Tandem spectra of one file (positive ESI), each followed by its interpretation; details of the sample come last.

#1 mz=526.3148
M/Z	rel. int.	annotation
526.315	0.246	C24H49NO9P+ precursor
524.371	0.456
509.305	0.041
508.308	0.160
421.275	0.112	C21H42O6P+
354.303	0.047
342.312	0.140
341.307	0.652	C21H41O3+
185.077	0.063
184.074	1.000	C5H15NO4P+
155.011	0.048	C3H8O5P+
125.000	0.069	C2H6O4P+
106.050	0.139	C3H8NO3+
88.039	0.087	C3H6NO2+
Call: [M+H]+ of LPS 18:0, C24H48NO9P. Estimated probability 0.92. Retention 4.9 min.

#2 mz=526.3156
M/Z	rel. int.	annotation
526.314	0.375	C24H49NO9P+ precursor
524.372	0.240
509.306	0.056
508.307	0.191	C24H47NO8P+ (H2O lost)
422.276	0.058
421.272	0.193	C21H42O6P+
354.305	0.119
342.310	0.232
341.307	1.000	C21H41O3+
267.267	0.032
260.053	0.042	C6H15NO8P+
185.079	0.039
184.074	0.474	C5H15NO4P+
173.020	0.088	C3H10O6P+
155.011	0.072	C3H8O5P+
106.050	0.194	C3H8NO3+
88.039	0.139	C3H6NO2+
Call: [M+H]+ of LPS 18:0, C24H48NO9P. Estimated probability 0.91. Retention 4.9 min.

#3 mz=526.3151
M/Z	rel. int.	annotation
526.314	0.492	C24H49NO9P+ precursor
524.379	0.062
523.307	0.030
509.306	0.053
508.305	0.226	C24H47NO8P+ (H2O lost)
422.275	0.046
421.272	0.257	C21H42O6P+
355.304	0.046
354.300	0.087	C21H40NO3+
342.312	0.250
341.305	1.000	C21H41O3+
260.053	0.062	C6H15NO8P+
184.073	0.064	C5H15NO4P+
173.021	0.065	C3H10O6P+
155.011	0.061	C3H8O5P+
106.050	0.259	C3H8NO3+
88.039	0.216	C3H6NO2+
Call: [M+H]+ of LPS 18:0, C24H48NO9P. Estimated probability 0.94. Retention 5.0 min.

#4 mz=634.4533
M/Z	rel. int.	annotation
634.454	1.000	C33H64NO10+ precursor
618.431	0.082
617.430	0.182	C33H61O10+ (NH3 lost)
553.303	0.033
491.295	0.030
391.203	0.019
335.261	0.040
292.236	0.024
291.233	0.143	C19H31O2+
265.161	0.021	C19H21O+
248.210	0.040
247.208	0.087	C17H27O+
209.119	0.027	C12H17O3+
186.091	0.023	C12H12NO+
177.116	0.067	C11H15NO+•
165.094	0.025
147.078	0.018
133.086	0.219	C6H13O3+
127.134	0.027
121.065	0.069	C8H9O+
89.059	0.164	C4H9O2+
87.045	0.032
Call: The ion is C33H64NO10+. Class: Phenol ethers. Estimated probability 1.00. Retention 5.0 min.

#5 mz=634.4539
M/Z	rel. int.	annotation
634.453	1.000	C33H64NO10+ precursor
632.344	0.017
618.425	0.042	C32H60NO10+ (CH4 lost)
617.435	0.117
553.300	0.032
517.705	0.016
292.241	0.048	C19H32O2+•
291.234	0.108	C19H31O2+
257.144	0.016
248.207	0.022
247.206	0.111	C17H27O+
221.139	0.047	C10H21O5+
209.114	0.015
177.112	0.107	C8H17O4+
167.105	0.023
166.098	0.022
165.086	0.033
133.087	0.137	C6H13O3+
121.064	0.043	C8H9O+
105.105	0.015
89.060	0.061	C4H9O2+
85.102	0.022	C6H13+
Call: The ion is C33H64NO10+. Estimated probability 1.00. Retention 5.0 min.

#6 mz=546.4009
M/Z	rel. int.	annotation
546.400	1.000	C29H56NO8+ precursor
543.343	0.070
531.376	0.035
530.377	0.104
529.373	0.463	C29H53O8+ (NH3 lost)
488.282	0.099
487.281	0.232
403.235	0.078	C20H35O8+
359.208	0.033	C18H31O7+
341.307	0.058	C21H41O3+
335.264	0.036
291.239	0.124
247.208	0.161	C17H27O+
209.122	0.035
191.110	0.047
184.079	0.033
177.111	0.044
165.089	0.075
133.087	0.188
121.065	0.114	C8H9O+
104.106	0.069
89.060	0.135
Call: The ion is C29H56NO8+. Estimated probability 0.98. Retention 5.0 min.

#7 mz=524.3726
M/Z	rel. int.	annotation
524.372	1.000	C26H55NO7P+ precursor
506.361	0.041	C26H53NO6P+ (H2O lost)
342.309	0.016
341.305	0.058	C21H41O3+
258.111	0.018
185.079	0.031
184.074	0.519	C5H15NO4P+
125.000	0.042	C2H6O4P+
104.107	0.160	C5H14NO+
Call: LPC 18:0, C26H54NO7P, [M+H]+; lysophosphatidylcholine by its class-specific fragments. Retention 5.1 min.

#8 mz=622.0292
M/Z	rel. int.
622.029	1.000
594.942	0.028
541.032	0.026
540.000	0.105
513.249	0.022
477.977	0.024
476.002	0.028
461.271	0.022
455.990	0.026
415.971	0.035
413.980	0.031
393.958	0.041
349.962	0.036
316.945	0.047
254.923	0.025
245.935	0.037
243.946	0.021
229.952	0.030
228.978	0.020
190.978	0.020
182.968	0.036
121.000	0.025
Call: No confident match or formula. Retention 5.2 min.

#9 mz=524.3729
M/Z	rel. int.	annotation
524.370	1.000	C26H55NO7P+ precursor
521.440	0.071
521.362	0.044
521.243	0.058
508.309	0.071
507.493	0.091
506.358	0.082
504.342	0.055
421.276	0.072
342.313	0.069
341.306	0.479	C21H41O3+
341.272	0.045
339.295	0.037
234.976	0.038
230.955	0.036
228.976	0.048
184.074	0.668	C5H15NO4P+
125.001	0.101
106.051	0.079	C3H8NO3+
104.109	0.121
88.039	0.056	C3H6NO2+
86.086	0.035
Call: The ion is C26H55NO7P+. Class: Glycerophospholipids. Estimated probability 1.00. Retention 5.2 min.

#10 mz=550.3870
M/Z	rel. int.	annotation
550.389	1.000	C28H57NO7P+ precursor
547.385	0.032
547.344	0.031
536.987	0.040
532.376	0.068	C28H55NO6P+ (H2O lost)
479.251	0.067
478.325	0.052
447.042	0.036
428.212	0.032
369.678	0.034
368.330	0.043	C26H42N+
367.326	0.036
314.969	0.031
203.994	0.036
185.078	0.089
184.075	0.848	C5H15NO4P+
181.984	0.035	C3H5NO6P+
179.971	0.037	C3H3NO6P+
168.953	0.031
136.061	0.074	C4H10NO4+
125.002	0.103
104.107	0.365	C5H14NO+
Call: [M+H]+ of LPC 20:1, C28H56NO7P (rule-based lipid annotation). Retention 5.3 min.

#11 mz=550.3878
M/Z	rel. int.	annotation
550.385	1.000	C28H57NO7P+ precursor
533.362	0.048	C28H54O7P+ (NH3 lost)
532.385	0.038
367.325	0.064
258.113	0.045
185.076	0.094
184.074	0.728	C5H15NO4P+
166.067	0.023
124.999	0.069	C2H6O4P+
117.959	0.027
104.108	0.260	C5H14NO+
Call: [M+H]+ of LPC 20:1, C28H56NO7P (rule-based lipid annotation). The chain is known only by its carbons and double bonds. Retention 5.3 min.

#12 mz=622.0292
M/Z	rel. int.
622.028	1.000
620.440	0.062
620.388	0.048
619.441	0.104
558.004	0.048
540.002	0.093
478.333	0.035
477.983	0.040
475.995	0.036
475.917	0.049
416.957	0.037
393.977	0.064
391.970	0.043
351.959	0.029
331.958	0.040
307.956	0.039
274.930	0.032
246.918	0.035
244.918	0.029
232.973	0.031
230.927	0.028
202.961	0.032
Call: No confident match or formula. Retention 5.8 min.

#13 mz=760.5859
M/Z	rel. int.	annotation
760.586	0.711	C42H83NO8P+ precursor
185.078	0.055
184.074	1.000	C5H15NO4P+
125.001	0.035
Call: Likely formula C42H82NO8P ([M+H]+, ion C42H83NO8P+). Class: Glycerophospholipids. Estimated probability 0.96. Retention 5.9 min.

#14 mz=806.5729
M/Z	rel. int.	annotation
806.573	0.530	C46H81NO8P+ precursor
623.501	0.041
264.264	0.037
184.074	1.000	C5H15NO4P+
125.002	0.072
Call: Fragments are those of a phosphatidylcholine. Mass fits PC 38:6, C46H80NO8P, as [M+H]+. Sum composition; the individual chains are not resolved. Retention 6.0 min.

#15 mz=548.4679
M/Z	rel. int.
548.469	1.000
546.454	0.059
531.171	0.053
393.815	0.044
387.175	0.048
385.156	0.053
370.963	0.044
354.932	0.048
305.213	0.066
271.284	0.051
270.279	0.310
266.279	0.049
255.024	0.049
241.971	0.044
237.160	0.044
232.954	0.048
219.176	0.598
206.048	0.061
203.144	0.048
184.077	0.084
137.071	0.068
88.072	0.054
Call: Unknown. Retention 6.1 min.

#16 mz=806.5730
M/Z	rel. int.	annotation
806.570	0.531	C46H81NO8P+ precursor
710.586	0.035
264.268	0.035
185.078	0.049
184.074	1.000	C5H15NO4P+
Call: Fragments are those of a phosphatidylcholine. Mass fits PC 38:6, C46H80NO8P, as [M+H]+. Retention 6.1 min.

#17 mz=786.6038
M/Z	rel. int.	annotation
786.608	0.444	C44H85NO8P+ precursor
784.558	0.046
783.563	0.167
782.572	0.063
725.513	0.031
724.491	0.038
723.493	0.057
651.579	0.035
605.543	0.033
603.540	0.070
599.505	0.031
254.062	0.039
185.074	0.042
184.074	1.000	C5H15NO4P+
124.986	0.030
Call: The ion is C44H85NO8P+. Class: Glycerophospholipids. Estimated probability 0.99. Retention 6.4 min.

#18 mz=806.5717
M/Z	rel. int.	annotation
806.571	0.270	C46H81NO8P+ precursor
710.591	0.033
624.513	0.036
185.080	0.071
184.074	1.000	C5H15NO4P+
Call: Lipid: PC 38:6 (C46H80NO8P, [M+H]+). Retention 6.6 min.

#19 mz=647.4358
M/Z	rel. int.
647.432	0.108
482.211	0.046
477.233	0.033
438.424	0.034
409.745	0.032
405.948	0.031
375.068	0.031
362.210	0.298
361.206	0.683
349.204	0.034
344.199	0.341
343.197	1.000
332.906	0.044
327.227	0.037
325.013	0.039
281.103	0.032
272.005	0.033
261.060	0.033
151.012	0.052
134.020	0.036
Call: No annotation. Retention 6.6 min.

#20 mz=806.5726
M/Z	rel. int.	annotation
806.570	0.287	C46H81NO8P+ precursor
710.598	0.038
368.342	0.042
367.332	0.033
264.273	0.034
184.075	1.000	C12H10NO+
86.096	0.032
Call: Fragments are those of a phosphatidylcholine. Mass fits PC 38:6, C46H80NO8P, as [M+H]+. Retention 6.7 min.

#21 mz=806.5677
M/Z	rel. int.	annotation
806.577	0.278	C46H81NO8P+ precursor
385.352	0.037
367.339	0.041
265.278	0.044
264.268	0.065	C18H34N+
185.078	0.090
184.074	1.000	C5H15NO4P+
124.998	0.068
Call: phosphatidylcholine; PC 38:6; C46H80NO8P; [M+H]+. Retention 6.7 min.

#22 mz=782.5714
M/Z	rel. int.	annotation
782.569	0.409	C42H82NNaO8P+ precursor
780.589	0.052
780.551	0.033
779.576	0.042
779.508	0.048
724.497	0.038
723.501	0.076
694.983	0.043
600.500	0.035
599.481	0.047
577.529	0.043
429.308	0.030
389.307	0.073	C25H41O3+
385.275	0.032
321.222	0.030
185.078	0.038
184.075	1.000
146.984	0.114	C4H4O4P+
97.923	0.035
Call: The ion is C42H82NNaO8P+. Class: Glycerophospholipids. Estimated probability 0.97. Retention 6.8 min.

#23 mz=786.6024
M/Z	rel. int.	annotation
786.603	0.323	C44H85NO8P+ precursor
784.588	0.069
783.583	0.169
782.577	0.121
724.496	0.038
723.494	0.031
603.536	0.123	C39H71O4+
185.076	0.075
184.074	1.000	C5H15NO4P+
125.001	0.084	C2H6O4P+
Call: [M+H]+ of PC 36:2, C44H84NO8P (rule-based lipid annotation). Retention 6.8 min.

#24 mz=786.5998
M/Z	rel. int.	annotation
786.606	0.292	C44H85NO8P+ precursor
784.580	0.055
783.572	0.139
782.576	0.139
649.512	0.031
604.536	0.041
603.530	0.065
185.079	0.052
184.074	1.000	C5H15NO4P+
146.980	0.056
125.001	0.057	C2H6O4P+
Call: The ion is C44H85NO8P+. Estimated probability 1.00. Retention 6.8 min.

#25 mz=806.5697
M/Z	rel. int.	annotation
806.574	0.281	C46H81NO8P+ precursor
804.548	0.047
624.497	0.032
623.508	0.033
264.268	0.043	C18H34N+
185.080	0.039
184.074	1.000	C5H15NO4P+
Call: Lipid: PC 38:6 (C46H80NO8P, [M+H]+). Retention 7.0 min.

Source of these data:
Sample origin: Mus musculus
Mass spectrometer: maXis
Study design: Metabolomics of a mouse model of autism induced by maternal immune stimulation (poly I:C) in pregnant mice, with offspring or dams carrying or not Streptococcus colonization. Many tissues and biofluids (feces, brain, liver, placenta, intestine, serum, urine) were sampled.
Material: brain
Treatment: saline, no Streptococcus
Title: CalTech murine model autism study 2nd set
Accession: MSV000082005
